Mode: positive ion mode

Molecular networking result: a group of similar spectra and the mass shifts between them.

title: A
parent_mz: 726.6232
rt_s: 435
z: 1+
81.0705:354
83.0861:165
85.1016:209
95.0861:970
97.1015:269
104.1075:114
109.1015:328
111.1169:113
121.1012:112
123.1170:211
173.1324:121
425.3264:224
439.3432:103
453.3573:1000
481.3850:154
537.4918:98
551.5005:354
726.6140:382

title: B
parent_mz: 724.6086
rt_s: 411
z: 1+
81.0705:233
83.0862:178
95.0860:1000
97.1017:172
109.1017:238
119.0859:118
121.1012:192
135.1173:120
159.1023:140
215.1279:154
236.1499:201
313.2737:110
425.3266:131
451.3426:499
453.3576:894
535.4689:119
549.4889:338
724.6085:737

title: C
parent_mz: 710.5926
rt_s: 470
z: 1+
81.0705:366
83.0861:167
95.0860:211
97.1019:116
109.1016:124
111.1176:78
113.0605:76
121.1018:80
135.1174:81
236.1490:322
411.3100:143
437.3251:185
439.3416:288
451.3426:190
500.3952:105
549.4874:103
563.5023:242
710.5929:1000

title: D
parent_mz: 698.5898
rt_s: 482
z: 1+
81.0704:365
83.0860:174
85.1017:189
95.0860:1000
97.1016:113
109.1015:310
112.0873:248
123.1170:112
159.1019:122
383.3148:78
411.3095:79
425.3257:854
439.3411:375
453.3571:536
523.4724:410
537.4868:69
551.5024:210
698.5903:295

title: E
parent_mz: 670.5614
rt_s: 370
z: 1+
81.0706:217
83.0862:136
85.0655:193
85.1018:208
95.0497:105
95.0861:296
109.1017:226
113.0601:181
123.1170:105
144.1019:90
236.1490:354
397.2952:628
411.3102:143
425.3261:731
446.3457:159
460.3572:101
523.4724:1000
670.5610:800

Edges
D to B: +26.0188, +C2H2
D to A: +28.0334, +C2H4
C to B: +14.0160, +CH2
E to C: +40.0312, +C3H4

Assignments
D: Lipid: DGTS 31:0 (C41H79NO7, [M+H]+).
B: DGTS or DGTA betaine lipid; DGTS 33:1; C43H81NO7; [M+H]+. Sum composition; the individual chains are not resolved.
A: Ion formula probably C43H84NO7+.
C: Level 3: DGTS 32:1 | C42H79NO7 | [M+H]+.
E: Level 3: DGTS 29:0 | C39H75NO7 | [M+H]+.
